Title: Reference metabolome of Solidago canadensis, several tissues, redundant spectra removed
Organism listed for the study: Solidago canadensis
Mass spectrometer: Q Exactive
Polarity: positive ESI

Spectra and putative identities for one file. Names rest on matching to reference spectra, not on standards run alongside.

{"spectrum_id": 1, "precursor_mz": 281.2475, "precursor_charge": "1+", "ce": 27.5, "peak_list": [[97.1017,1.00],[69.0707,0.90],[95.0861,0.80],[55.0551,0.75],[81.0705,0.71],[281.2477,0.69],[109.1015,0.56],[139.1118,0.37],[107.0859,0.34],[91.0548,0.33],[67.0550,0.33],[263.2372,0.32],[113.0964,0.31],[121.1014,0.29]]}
Ion formula C18H33O2+; adduct and structure open. Class: Fatty Acyls. (p = 1.00).
Peak formulas, by exact mass: m/z 55.0551 C4H7+; m/z 67.0550 C5H7+; m/z 69.0707 C5H9+; m/z 81.0705 C6H9+; m/z 91.0548 C7H7+; m/z 95.0861 C7H11+; m/z 97.1017 C7H13+; m/z 107.0859 C8H11+; m/z 109.1015 C8H13+; m/z 113.0964 C7H13O+; m/z 121.1014 C9H13+; m/z 139.1118 C9H15O+; m/z 263.2372 C18H31O+; m/z 281.2477 precursor

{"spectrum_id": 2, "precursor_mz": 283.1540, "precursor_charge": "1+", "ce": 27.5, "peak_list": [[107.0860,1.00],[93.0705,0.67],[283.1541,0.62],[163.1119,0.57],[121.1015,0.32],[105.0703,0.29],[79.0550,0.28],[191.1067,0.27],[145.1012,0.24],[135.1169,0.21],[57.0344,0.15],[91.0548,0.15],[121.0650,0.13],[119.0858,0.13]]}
Ion C15H23O5+, likely [M+H]+ of C15H22O5; structure open. (p = 0.74).
Peak formulas, by exact mass: m/z 57.0344 C3H5O+; m/z 79.0550 C6H7+; m/z 91.0548 C7H7+; m/z 93.0705 C7H9+; m/z 105.0703 C8H9+; m/z 107.0860 C8H11+; m/z 119.0858 C9H11+; m/z 121.0650 C8H9O+; m/z 121.1015 C9H13+; m/z 135.1169 C10H15+; m/z 145.1012 C11H13+; m/z 163.1119 C11H15O+; m/z 191.1067 C12H15O2+; m/z 283.1541 precursor

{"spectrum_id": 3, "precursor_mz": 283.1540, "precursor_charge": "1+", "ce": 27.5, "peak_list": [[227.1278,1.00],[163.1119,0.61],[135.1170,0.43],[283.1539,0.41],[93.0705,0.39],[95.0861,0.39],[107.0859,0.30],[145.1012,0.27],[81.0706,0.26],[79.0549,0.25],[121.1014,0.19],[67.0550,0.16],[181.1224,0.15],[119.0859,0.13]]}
Ion C15H23O5+, likely [M+H]+ of C15H22O5; structure open. (p = 0.81).
Peak formulas, by exact mass: m/z 67.0550 C5H7+; m/z 79.0549 C6H7+; m/z 81.0706 C6H9+; m/z 93.0705 C7H9+; m/z 95.0861 C7H11+; m/z 107.0859 C8H11+; m/z 119.0859 C9H11+; m/z 121.1014 C9H13+; m/z 135.1170 C10H15+; m/z 145.1012 C11H13+; m/z 163.1119 C11H15O+; m/z 181.1224 C11H17O2+; m/z 227.1278 C12H19O4+; m/z 283.1539 precursor

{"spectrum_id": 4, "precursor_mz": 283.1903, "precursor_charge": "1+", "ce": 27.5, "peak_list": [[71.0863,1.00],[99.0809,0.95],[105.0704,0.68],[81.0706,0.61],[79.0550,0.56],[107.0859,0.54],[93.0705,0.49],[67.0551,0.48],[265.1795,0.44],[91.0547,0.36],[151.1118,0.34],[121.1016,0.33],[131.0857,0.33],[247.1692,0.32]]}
Ion formula C16H27O4+; adduct and structure open. (p = 1.00).
Peak formulas, by exact mass: m/z 67.0551 C5H7+; m/z 71.0863 C5H11+; m/z 79.0550 C6H7+; m/z 81.0706 C6H9+; m/z 91.0547 C7H7+; m/z 93.0705 C7H9+; m/z 99.0809 C6H11O+; m/z 105.0704 C8H9+; m/z 107.0859 C8H11+; m/z 121.1016 C9H13+; m/z 131.0857 C10H11+; m/z 151.1118 C10H15O+; m/z 247.1692 C16H23O2+; m/z 265.1795 C16H25O3+

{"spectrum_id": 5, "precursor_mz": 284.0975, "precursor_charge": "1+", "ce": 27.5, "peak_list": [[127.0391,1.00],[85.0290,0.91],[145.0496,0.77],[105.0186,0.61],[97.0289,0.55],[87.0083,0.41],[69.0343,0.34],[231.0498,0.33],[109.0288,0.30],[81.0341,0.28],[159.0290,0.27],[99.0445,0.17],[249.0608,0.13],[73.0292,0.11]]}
Ion C9H18NO9+, likely [M+NH4]+ of C9H14O9; structure open. (p = 0.97).
Peak formulas, by exact mass: m/z 69.0343 C4H5O+; m/z 73.0292 C3H5O2+; m/z 81.0341 C5H5O+; m/z 85.0290 C4H5O2+; m/z 87.0083 C3H3O3+; m/z 97.0289 C5H5O2+; m/z 99.0445 C5H7O2+; m/z 105.0186 C3H5O4+; m/z 109.0288 C6H5O2+; m/z 127.0391 C6H7O3+; m/z 145.0496 C6H9O4+; m/z 159.0290 C6H7O5+; m/z 231.0498 C9H11O7+; m/z 249.0608 C9H13O8+
Structure candidates for C9H14O9 [M+NH4]+, most likely first: O=C(O)CC(=O)OCC1OC(O)C(O)C(O)C1O 0.38; other 0.62

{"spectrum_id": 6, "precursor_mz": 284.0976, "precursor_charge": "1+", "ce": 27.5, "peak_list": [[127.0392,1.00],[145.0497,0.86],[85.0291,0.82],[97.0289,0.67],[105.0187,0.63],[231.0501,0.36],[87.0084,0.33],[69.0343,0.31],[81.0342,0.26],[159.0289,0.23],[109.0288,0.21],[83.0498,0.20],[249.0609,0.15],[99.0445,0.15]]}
Ion C9H18NO9+, likely [M+NH4]+ of C9H14O9; structure open. (p = 0.97).
Peak formulas, by exact mass: m/z 69.0343 C4H5O+; m/z 81.0342 C5H5O+; m/z 83.0498 C5H7O+; m/z 85.0291 C4H5O2+; m/z 87.0084 C3H3O3+; m/z 97.0289 C5H5O2+; m/z 99.0445 C5H7O2+; m/z 105.0187 C3H5O4+; m/z 109.0288 C6H5O2+; m/z 127.0392 C6H7O3+; m/z 145.0497 C6H9O4+; m/z 159.0289 C6H7O5+; m/z 231.0501 C9H11O7+; m/z 249.0609 C9H13O8+
Structure candidates for C9H14O9 [M+NH4]+, most likely first: O=C(O)CC(=O)OCC1OC(O)C(O)C(O)C1O 0.38; other 0.62

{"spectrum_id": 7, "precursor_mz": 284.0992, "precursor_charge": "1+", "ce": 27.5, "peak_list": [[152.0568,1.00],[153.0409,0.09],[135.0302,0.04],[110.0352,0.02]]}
Ion C10H14N5O5+, likely [M+H]+ of C10H13N5O5; structure open. Class: Purine nucleosides. (p = 1.00).
Peak formulas, by exact mass: m/z 135.0302 C5H3N4O+; m/z 152.0568 C5H6N5O+; m/z 153.0409 C5H5N4O2+
Structure candidates for C10H13N5O5 [M+H]+, most likely first: Guanosine, Nc1nc2c(ncn2C2OC(CO)C(O)C2O)c(=O)[nH]1 0.43; other 0.57

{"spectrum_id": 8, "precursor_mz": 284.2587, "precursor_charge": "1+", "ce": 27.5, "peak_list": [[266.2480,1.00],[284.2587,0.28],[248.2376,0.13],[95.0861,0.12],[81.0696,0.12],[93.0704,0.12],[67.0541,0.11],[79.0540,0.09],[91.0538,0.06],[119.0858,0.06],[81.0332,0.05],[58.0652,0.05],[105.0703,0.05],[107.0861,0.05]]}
Ion C17H34NO2+, likely [M+H]+ of C17H33NO2; structure open. (p = 0.97).
Peak formulas, by exact mass: m/z 58.0652 C3H8N+; m/z 67.0541 C5H7+; m/z 79.0540 C6H7+; m/z 81.0332 C5H5O+; m/z 81.0696 C6H9+; m/z 91.0538 C7H7+; m/z 93.0704 C7H9+; m/z 95.0861 C7H11+; m/z 105.0703 C8H9+; m/z 107.0861 C8H11+; m/z 119.0858 C9H11+; m/z 248.2376 C17H30N+; m/z 266.2480 C17H32NO+; m/z 284.2587 precursor

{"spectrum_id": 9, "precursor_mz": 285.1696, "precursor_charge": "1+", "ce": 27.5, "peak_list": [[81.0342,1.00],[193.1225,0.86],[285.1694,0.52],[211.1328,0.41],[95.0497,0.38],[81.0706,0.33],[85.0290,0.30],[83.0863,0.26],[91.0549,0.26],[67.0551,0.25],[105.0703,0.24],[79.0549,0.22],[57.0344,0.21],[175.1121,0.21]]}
Ion C15H25O5+, likely [M+H]+ of C15H24O5; structure open. Class: Fatty Acyls. (p = 0.73).
Peak formulas, by exact mass: m/z 57.0344 C3H5O+; m/z 67.0551 C5H7+; m/z 79.0549 C6H7+; m/z 81.0342 C5H5O+; m/z 81.0706 C6H9+; m/z 83.0863 C6H11+; m/z 85.0290 C4H5O2+; m/z 91.0549 C7H7+; m/z 95.0497 C6H7O+; m/z 105.0703 C8H9+; m/z 175.1121 C12H15O+; m/z 193.1225 C12H17O2+; m/z 211.1328 C12H19O3+; m/z 285.1694 precursor
Structure candidates for C15H24O5 [M+H]+, most likely first: O=C(CCCCCCCc1ccco1)OCC(O)CO (in silico) 0.11; CCC=CCC1C(=O)CCC1CC(=O)OCC(O)CO 0.10; other 0.79

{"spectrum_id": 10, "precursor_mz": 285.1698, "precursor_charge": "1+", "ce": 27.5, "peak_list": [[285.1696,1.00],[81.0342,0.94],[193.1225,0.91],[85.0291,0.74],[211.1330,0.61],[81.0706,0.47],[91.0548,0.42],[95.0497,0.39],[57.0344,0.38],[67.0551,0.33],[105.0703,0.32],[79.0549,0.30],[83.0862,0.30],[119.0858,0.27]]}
Ion C15H25O5+, likely [M+H]+ of C15H24O5; structure open. Class: Fatty Acyls. (p = 0.73).
Peak formulas, by exact mass: m/z 57.0344 C3H5O+; m/z 67.0551 C5H7+; m/z 79.0549 C6H7+; m/z 81.0342 C5H5O+; m/z 81.0706 C6H9+; m/z 83.0862 C6H11+; m/z 85.0291 C4H5O2+; m/z 91.0548 C7H7+; m/z 95.0497 C6H7O+; m/z 105.0703 C8H9+; m/z 119.0858 C9H11+; m/z 193.1225 C12H17O2+; m/z 211.1330 C12H19O3+; m/z 285.1696 precursor
Structure candidates for C15H24O5 [M+H]+, most likely first: O=C(CCCCCCCc1ccco1)OCC(O)CO (in silico) 0.11; CCC=CCC1C(=O)CCC1CC(=O)OCC(O)CO 0.10; other 0.79

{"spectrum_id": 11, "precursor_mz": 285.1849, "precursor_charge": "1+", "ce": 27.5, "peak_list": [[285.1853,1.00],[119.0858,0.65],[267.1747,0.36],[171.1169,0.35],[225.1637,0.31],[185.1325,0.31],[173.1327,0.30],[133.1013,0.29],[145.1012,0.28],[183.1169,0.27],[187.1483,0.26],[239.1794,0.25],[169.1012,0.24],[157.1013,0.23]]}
Ion formula C19H25O2+; adduct and structure open. (p = 0.99).
Peak formulas, by exact mass: m/z 119.0858 C9H11+; m/z 133.1013 C10H13+; m/z 145.1012 C11H13+; m/z 157.1013 C12H13+; m/z 169.1012 C13H13+; m/z 171.1169 C13H15+; m/z 173.1327 C13H17+; m/z 183.1169 C14H15+; m/z 185.1325 C14H17+; m/z 187.1483 C14H19+; m/z 225.1637 C17H21+; m/z 239.1794 C18H23+; m/z 267.1747 C19H23O+; m/z 285.1853 precursor

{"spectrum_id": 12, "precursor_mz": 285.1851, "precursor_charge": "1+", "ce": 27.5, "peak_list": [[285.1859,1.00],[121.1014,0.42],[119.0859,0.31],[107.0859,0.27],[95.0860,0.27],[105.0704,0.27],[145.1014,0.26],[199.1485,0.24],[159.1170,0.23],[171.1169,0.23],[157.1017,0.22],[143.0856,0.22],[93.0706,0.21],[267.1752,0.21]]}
Ion formula C19H25O2+; adduct and structure open. (p = 1.00).
Peak formulas, by exact mass: m/z 93.0706 C7H9+; m/z 95.0860 C7H11+; m/z 105.0704 C8H9+; m/z 107.0859 C8H11+; m/z 119.0859 C9H11+; m/z 121.1014 C9H13+; m/z 143.0856 C11H11+; m/z 145.1014 C11H13+; m/z 157.1017 C12H13+; m/z 159.1170 C12H15+; m/z 171.1169 C13H15+; m/z 199.1485 C15H19+; m/z 267.1752 C19H23O+; m/z 285.1859 precursor

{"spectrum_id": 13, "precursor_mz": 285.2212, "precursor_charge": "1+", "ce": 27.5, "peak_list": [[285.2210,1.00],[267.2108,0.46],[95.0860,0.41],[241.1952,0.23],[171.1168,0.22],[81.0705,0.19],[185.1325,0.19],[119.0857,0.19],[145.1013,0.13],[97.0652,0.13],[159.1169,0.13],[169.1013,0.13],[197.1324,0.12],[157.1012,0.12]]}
Ion formula C20H29O+; adduct and structure open. (p = 1.00).
Peak formulas, by exact mass: m/z 81.0705 C6H9+; m/z 95.0860 C7H11+; m/z 97.0652 C6H9O+; m/z 119.0857 C9H11+; m/z 145.1013 C11H13+; m/z 157.1012 C12H13+; m/z 159.1169 C12H15+; m/z 169.1013 C13H13+; m/z 171.1168 C13H15+; m/z 185.1325 C14H17+; m/z 197.1324 C15H17+; m/z 241.1952 C18H25+; m/z 267.2108 C20H27+; m/z 285.2210 precursor

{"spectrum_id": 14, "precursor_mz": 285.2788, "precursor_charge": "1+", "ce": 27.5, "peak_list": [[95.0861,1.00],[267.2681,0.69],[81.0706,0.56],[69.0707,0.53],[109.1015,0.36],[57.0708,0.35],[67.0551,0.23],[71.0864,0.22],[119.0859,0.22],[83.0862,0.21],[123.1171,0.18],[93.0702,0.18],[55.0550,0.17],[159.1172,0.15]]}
Ion C18H37O2+, likely [M+H]+ of C18H36O2; structure open. (p = 0.93).
Peak formulas, by exact mass: m/z 55.0550 C4H7+; m/z 57.0708 C4H9+; m/z 67.0551 C5H7+; m/z 69.0707 C5H9+; m/z 71.0864 C5H11+; m/z 81.0706 C6H9+; m/z 83.0862 C6H11+; m/z 93.0702 C7H9+; m/z 95.0861 C7H11+; m/z 109.1015 C8H13+; m/z 123.1171 C9H15+; m/z 267.2681 C18H35O+

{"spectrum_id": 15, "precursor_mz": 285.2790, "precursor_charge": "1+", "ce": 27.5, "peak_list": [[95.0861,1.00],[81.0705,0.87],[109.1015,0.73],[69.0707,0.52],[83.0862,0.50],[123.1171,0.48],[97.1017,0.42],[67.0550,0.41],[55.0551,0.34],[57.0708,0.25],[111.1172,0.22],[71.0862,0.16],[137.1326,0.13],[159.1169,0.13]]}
Ion formula C18H37O2+; adduct and structure open. Class: Fatty Acyls. (p = 1.00).
Peak formulas, by exact mass: m/z 55.0551 C4H7+; m/z 57.0708 C4H9+; m/z 67.0550 C5H7+; m/z 69.0707 C5H9+; m/z 71.0862 C5H11+; m/z 81.0705 C6H9+; m/z 83.0862 C6H11+; m/z 95.0861 C7H11+; m/z 97.1017 C7H13+; m/z 109.1015 C8H13+; m/z 111.1172 C8H15+; m/z 123.1171 C9H15+; m/z 137.1326 C10H17+

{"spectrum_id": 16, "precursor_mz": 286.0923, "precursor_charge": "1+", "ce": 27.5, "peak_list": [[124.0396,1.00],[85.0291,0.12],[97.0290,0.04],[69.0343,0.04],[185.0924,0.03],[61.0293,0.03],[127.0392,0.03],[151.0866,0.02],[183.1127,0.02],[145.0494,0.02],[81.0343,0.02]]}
Ion formula C12H16NO7+; adduct and structure open. (p = 1.00).
Peak formulas, by exact mass: m/z 85.0291 C4H5O2+; m/z 97.0290 C5H5O2+; m/z 124.0396 C6H6NO2+

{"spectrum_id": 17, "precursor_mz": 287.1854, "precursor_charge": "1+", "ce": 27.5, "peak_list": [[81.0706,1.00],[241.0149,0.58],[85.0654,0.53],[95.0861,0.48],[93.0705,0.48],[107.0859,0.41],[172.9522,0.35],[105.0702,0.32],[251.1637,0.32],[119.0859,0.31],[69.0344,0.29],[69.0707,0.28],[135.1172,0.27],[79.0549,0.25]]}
Ion formula C15H27O5+; adduct and structure open. (p = 0.99).
Peak formulas, by exact mass: m/z 69.0344 C4H5O+; m/z 69.0707 C5H9+; m/z 79.0549 C6H7+; m/z 81.0706 C6H9+; m/z 85.0654 C5H9O+; m/z 93.0705 C7H9+; m/z 95.0861 C7H11+; m/z 105.0702 C8H9+; m/z 107.0859 C8H11+; m/z 119.0859 C9H11+; m/z 135.1172 C10H15+

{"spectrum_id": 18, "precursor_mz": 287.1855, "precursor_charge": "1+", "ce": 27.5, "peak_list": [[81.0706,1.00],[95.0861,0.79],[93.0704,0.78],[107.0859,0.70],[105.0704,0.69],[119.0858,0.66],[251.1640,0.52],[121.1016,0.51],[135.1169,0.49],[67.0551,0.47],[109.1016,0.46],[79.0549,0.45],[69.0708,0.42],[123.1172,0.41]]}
Ion formula C15H27O5+; adduct and structure open. (p = 0.99).
Peak formulas, by exact mass: m/z 67.0551 C5H7+; m/z 69.0708 C5H9+; m/z 79.0549 C6H7+; m/z 81.0706 C6H9+; m/z 93.0704 C7H9+; m/z 95.0861 C7H11+; m/z 105.0704 C8H9+; m/z 107.0859 C8H11+; m/z 109.1016 C8H13+; m/z 119.0858 C9H11+; m/z 121.1016 C9H13+; m/z 123.1172 C9H15+; m/z 135.1169 C10H15+; m/z 251.1640 C15H23O3+

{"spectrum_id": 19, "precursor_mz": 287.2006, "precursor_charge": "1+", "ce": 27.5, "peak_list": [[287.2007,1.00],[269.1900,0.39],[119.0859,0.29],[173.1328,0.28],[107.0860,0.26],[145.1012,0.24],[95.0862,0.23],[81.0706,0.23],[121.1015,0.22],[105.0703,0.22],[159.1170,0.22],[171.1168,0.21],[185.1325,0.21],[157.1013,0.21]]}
Ion formula C19H27O2+; adduct and structure open. (p = 1.00).
Peak formulas, by exact mass: m/z 81.0706 C6H9+; m/z 95.0862 C7H11+; m/z 105.0703 C8H9+; m/z 107.0860 C8H11+; m/z 119.0859 C9H11+; m/z 121.1015 C9H13+; m/z 145.1012 C11H13+; m/z 157.1013 C12H13+; m/z 159.1170 C12H15+; m/z 171.1168 C13H15+; m/z 173.1328 C13H17+; m/z 185.1325 C14H17+; m/z 269.1900 C19H25O+; m/z 287.2007 precursor

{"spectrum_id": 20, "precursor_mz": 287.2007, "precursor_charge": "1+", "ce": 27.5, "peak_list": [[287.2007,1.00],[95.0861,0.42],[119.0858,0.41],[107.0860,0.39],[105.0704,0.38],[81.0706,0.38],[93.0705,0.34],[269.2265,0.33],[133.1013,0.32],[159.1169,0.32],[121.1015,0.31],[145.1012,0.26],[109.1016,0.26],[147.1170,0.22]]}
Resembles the [M+H-H2O]+ spectrum of Androsterone (CC12CCC3C(CCC4CC(O)CCC43C)C1CCC2=O, m/z 273.2213); the precursor differs by +O -H2. (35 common, 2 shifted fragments) Ion formula C19H27O2+. Suggests CH2 oxidized to a carbonyl. The scaffold is a hypothesis.
Peak formulas, by exact mass: m/z 81.0706 C6H9+; m/z 93.0705 C7H9+; m/z 95.0861 C7H11+; m/z 105.0704 C8H9+; m/z 107.0860 C8H11+; m/z 109.1016 C8H13+; m/z 119.0858 C9H11+; m/z 121.1015 C9H13+; m/z 133.1013 C10H13+; m/z 145.1012 C11H13+; m/z 147.1170 C11H15+; m/z 159.1169 C12H15+; m/z 287.2007 precursor

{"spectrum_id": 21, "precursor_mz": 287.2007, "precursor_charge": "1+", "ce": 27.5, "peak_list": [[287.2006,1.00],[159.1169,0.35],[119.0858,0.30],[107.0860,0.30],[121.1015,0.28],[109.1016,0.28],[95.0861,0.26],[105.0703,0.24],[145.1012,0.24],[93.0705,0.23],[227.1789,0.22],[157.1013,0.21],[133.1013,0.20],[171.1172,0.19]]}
Ion formula C19H27O2+; adduct and structure open. (p = 1.00).
Peak formulas, by exact mass: m/z 93.0705 C7H9+; m/z 95.0861 C7H11+; m/z 105.0703 C8H9+; m/z 107.0860 C8H11+; m/z 109.1016 C8H13+; m/z 119.0858 C9H11+; m/z 121.1015 C9H13+; m/z 133.1013 C10H13+; m/z 145.1012 C11H13+; m/z 157.1013 C12H13+; m/z 159.1169 C12H15+; m/z 171.1172 C13H15+; m/z 287.2006 precursor

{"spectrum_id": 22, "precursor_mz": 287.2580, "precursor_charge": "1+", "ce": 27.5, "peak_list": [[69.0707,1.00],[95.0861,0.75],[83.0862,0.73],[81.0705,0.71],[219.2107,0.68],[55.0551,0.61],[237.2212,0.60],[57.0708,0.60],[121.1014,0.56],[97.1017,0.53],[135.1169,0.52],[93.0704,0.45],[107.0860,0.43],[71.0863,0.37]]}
Ion C17H35O3+, likely [M+H]+ of C17H34O3; structure open. Class: Fatty Acyls. (p = 0.99).
Peak formulas, by exact mass: m/z 55.0551 C4H7+; m/z 57.0708 C4H9+; m/z 69.0707 C5H9+; m/z 71.0863 C5H11+; m/z 81.0705 C6H9+; m/z 83.0862 C6H11+; m/z 93.0704 C7H9+; m/z 95.0861 C7H11+; m/z 97.1017 C7H13+; m/z 107.0860 C8H11+; m/z 121.1014 C9H13+; m/z 135.1169 C10H15+; m/z 219.2107 C16H27+; m/z 237.2212 C16H29O+
Structure candidates for C17H34O3 [M+H]+, most likely first: methyl 10-hydroxyhexadecanoate, CCCCCCC(O)CCCCCCCCC(=O)OC 0.05; methyl 9-hydroxyhexadecanoate, CCCCCCCC(O)CCCCCCCC(=O)OC 0.05; Methyl 16-hydroxyhexadecanoate, COC(=O)CCCCCCCCCCCCCCCO 0.04; methyl 8-hydroxyhexadecanoate, CCCCCCCCC(O)CCCCCCC(=O)OC 0.03; methyl 7-hydroxyhexadecanoate, CCCCCCCCCC(O)CCCCCC(=O)OC 0.03; other 0.80

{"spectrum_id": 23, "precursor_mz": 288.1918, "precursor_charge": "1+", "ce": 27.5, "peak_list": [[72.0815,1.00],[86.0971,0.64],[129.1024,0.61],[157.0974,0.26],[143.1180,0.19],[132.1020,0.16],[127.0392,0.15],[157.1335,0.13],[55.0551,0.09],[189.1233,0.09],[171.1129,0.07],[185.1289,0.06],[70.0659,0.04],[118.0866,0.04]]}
Ion C13H26N3O4+, likely [M+H]+ of C13H25N3O4; structure open. Class: Polypeptides. (p = 0.97).
Peak formulas, by exact mass: m/z 55.0551 C4H7+; m/z 70.0659 C4H8N+; m/z 72.0815 C4H10N+; m/z 86.0971 C5H12N+; m/z 127.0392 C6H7O3+; m/z 129.1024 C6H13N2O+; m/z 132.1020 C6H14NO2+; m/z 143.1180 C7H15N2O+; m/z 157.0974 C7H13N2O2+; m/z 157.1335 C8H17N2O+; m/z 171.1129 C8H15N2O2+; m/z 185.1289 C9H17N2O2+; m/z 189.1233 C8H17N2O3+
Structure candidates for C13H25N3O4 [M+H]+, most likely first: Val-Gly-Ile, CCC(C)C(NC(=O)CNC(=O)C(N)C(C)C)C(=O)O 0.36; Val-Gly-Leu, CC(C)CC(NC(=O)CNC(=O)C(N)C(C)C)C(=O)O 0.09; other 0.55

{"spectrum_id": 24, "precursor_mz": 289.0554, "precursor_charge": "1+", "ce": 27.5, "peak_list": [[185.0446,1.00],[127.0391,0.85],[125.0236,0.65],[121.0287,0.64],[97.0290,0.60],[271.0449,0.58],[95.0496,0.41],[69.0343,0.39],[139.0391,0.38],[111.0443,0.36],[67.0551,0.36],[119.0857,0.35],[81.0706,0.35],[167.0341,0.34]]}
Ion formula C11H13O9+; adduct and structure open. (p = 0.91).
Peak formulas, by exact mass: m/z 67.0551 C5H7+; m/z 69.0343 C4H5O+; m/z 81.0706 C6H9+; m/z 95.0496 C6H7O+; m/z 97.0290 C5H5O2+; m/z 111.0443 C6H7O2+; m/z 121.0287 C7H5O2+; m/z 125.0236 C6H5O3+; m/z 127.0391 C6H7O3+; m/z 139.0391 C7H7O3+; m/z 167.0341 C8H7O4+; m/z 185.0446 C8H9O5+; m/z 271.0449 C11H11O8+

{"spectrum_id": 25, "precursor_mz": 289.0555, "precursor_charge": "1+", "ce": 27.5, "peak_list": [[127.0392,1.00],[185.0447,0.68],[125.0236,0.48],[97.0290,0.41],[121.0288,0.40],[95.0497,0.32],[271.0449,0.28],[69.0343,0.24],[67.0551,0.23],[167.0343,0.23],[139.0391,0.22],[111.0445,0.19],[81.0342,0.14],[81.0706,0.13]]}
Ion formula C11H13O9+; adduct and structure open. (p = 0.91).
Peak formulas, by exact mass: m/z 67.0551 C5H7+; m/z 69.0343 C4H5O+; m/z 81.0342 C5H5O+; m/z 81.0706 C6H9+; m/z 95.0497 C6H7O+; m/z 97.0290 C5H5O2+; m/z 111.0445 C6H7O2+; m/z 121.0288 C7H5O2+; m/z 125.0236 C6H5O3+; m/z 127.0392 C6H7O3+; m/z 139.0391 C7H7O3+; m/z 167.0343 C8H7O4+; m/z 185.0447 C8H9O5+; m/z 271.0449 C11H11O8+

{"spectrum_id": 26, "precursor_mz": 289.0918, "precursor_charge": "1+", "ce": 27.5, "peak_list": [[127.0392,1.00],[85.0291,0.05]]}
Ion formula C12H17O8+; adduct and structure open. (p = 1.00).
Peak formulas, by exact mass: m/z 85.0291 C4H5O2+; m/z 127.0392 C6H7O3+

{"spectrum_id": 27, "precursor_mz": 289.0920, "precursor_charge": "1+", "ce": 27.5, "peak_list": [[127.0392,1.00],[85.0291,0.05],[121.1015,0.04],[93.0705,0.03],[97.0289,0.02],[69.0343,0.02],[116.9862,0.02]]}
Ion formula C12H17O8+; adduct and structure open. (p = 1.00).
Peak formulas, by exact mass: m/z 85.0291 C4H5O2+; m/z 127.0392 C6H7O3+

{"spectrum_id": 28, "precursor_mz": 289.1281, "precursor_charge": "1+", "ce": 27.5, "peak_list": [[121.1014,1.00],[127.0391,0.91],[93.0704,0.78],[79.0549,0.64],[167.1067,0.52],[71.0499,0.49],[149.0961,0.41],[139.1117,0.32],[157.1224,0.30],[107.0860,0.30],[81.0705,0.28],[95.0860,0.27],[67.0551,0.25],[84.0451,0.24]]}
Ion C13H21O7+, likely [M+H]+ of C13H20O7; structure open. (p = 0.95).
Peak formulas, by exact mass: m/z 67.0551 C5H7+; m/z 71.0499 C4H7O+; m/z 79.0549 C6H7+; m/z 81.0705 C6H9+; m/z 93.0704 C7H9+; m/z 95.0860 C7H11+; m/z 107.0860 C8H11+; m/z 121.1014 C9H13+; m/z 127.0391 C6H7O3+; m/z 139.1117 C9H15O+; m/z 149.0961 C10H13O+; m/z 157.1224 C9H17O2+; m/z 167.1067 C10H15O2+

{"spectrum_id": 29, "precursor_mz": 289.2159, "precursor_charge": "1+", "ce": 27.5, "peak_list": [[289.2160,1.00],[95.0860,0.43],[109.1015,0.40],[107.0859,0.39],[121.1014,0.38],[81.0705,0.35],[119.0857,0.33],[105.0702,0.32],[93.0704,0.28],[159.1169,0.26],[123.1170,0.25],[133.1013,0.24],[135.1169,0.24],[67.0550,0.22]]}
Ion formula C19H29O2+; adduct and structure open. (p = 1.00).
Peak formulas, by exact mass: m/z 67.0550 C5H7+; m/z 81.0705 C6H9+; m/z 93.0704 C7H9+; m/z 95.0860 C7H11+; m/z 105.0702 C8H9+; m/z 107.0859 C8H11+; m/z 109.1015 C8H13+; m/z 119.0857 C9H11+; m/z 121.1014 C9H13+; m/z 123.1170 C9H15+; m/z 133.1013 C10H13+; m/z 135.1169 C10H15+; m/z 159.1169 C12H15+; m/z 289.2160 precursor

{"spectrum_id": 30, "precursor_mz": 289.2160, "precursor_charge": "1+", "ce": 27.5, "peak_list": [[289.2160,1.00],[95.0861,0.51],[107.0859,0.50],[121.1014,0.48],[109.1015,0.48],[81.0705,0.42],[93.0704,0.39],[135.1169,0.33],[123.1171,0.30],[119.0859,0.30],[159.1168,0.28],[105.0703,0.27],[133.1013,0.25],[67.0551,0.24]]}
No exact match. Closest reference: FA 20:3;O ([M+H-H2O]+ 305.2475), shifted by -16.0313 (-CH4). (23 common, 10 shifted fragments) Ion formula C19H29O2+. The link is tentative.
Peak formulas, by exact mass: m/z 67.0551 C5H7+; m/z 81.0705 C6H9+; m/z 93.0704 C7H9+; m/z 95.0861 C7H11+; m/z 105.0703 C8H9+; m/z 107.0859 C8H11+; m/z 109.1015 C8H13+; m/z 119.0859 C9H11+; m/z 121.1014 C9H13+; m/z 123.1171 C9H15+; m/z 133.1013 C10H13+; m/z 135.1169 C10H15+; m/z 159.1168 C12H15+; m/z 289.2160 precursor

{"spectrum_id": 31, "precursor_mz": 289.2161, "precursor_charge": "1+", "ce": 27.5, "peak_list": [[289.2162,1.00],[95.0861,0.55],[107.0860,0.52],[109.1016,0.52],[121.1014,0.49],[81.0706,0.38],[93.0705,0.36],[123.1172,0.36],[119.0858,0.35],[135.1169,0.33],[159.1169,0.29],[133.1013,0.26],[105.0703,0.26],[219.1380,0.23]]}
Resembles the [M+H-H2O]+ spectrum of Sclareolide (CC1(C)CCCC2(C)C1CCC1(C)OC(=O)CC12, m/z 233.1900); the precursor differs by +C3H4O. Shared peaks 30, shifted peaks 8. Ion formula C19H29O2+. Treat the relationship as a lead only.
Peak formulas, by exact mass: m/z 81.0706 C6H9+; m/z 93.0705 C7H9+; m/z 95.0861 C7H11+; m/z 105.0703 C8H9+; m/z 107.0860 C8H11+; m/z 109.1016 C8H13+; m/z 119.0858 C9H11+; m/z 121.1014 C9H13+; m/z 123.1172 C9H15+; m/z 133.1013 C10H13+; m/z 135.1169 C10H15+; m/z 159.1169 C12H15+; m/z 219.1380 C14H19O2+; m/z 289.2162 precursor

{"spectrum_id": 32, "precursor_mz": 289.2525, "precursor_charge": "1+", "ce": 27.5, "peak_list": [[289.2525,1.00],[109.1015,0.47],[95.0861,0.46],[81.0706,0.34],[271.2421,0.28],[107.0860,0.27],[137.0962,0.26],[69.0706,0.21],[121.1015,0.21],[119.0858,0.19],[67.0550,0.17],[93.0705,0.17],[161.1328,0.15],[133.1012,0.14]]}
[M+H-H2O]+ of FA 20:3, C20H34O2; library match, given at the level the spectrum supports. The chain is known only by its carbons and double bonds. (fatty acid).
Peak formulas, by exact mass: m/z 67.0550 C5H7+; m/z 69.0706 C5H9+; m/z 81.0706 C6H9+; m/z 93.0705 C7H9+; m/z 95.0861 C7H11+; m/z 107.0860 C8H11+; m/z 109.1015 C8H13+; m/z 119.0858 C9H11+; m/z 121.1015 C9H13+; m/z 133.1012 C10H13+; m/z 161.1328 C12H17+; m/z 271.2421 C20H31+; m/z 289.2525 precursor

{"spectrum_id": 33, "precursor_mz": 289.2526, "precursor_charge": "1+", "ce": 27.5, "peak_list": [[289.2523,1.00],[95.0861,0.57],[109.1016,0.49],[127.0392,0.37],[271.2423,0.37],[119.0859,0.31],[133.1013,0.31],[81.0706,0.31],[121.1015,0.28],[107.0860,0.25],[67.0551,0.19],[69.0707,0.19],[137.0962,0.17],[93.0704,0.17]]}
Ion formula C20H33O+; adduct and structure open. (p = 1.00).
Peak formulas, by exact mass: m/z 67.0551 C5H7+; m/z 69.0707 C5H9+; m/z 81.0706 C6H9+; m/z 93.0704 C7H9+; m/z 95.0861 C7H11+; m/z 107.0860 C8H11+; m/z 109.1016 C8H13+; m/z 119.0859 C9H11+; m/z 121.1015 C9H13+; m/z 133.1013 C10H13+; m/z 137.0962 C9H13O+; m/z 271.2423 C20H31+; m/z 289.2523 precursor
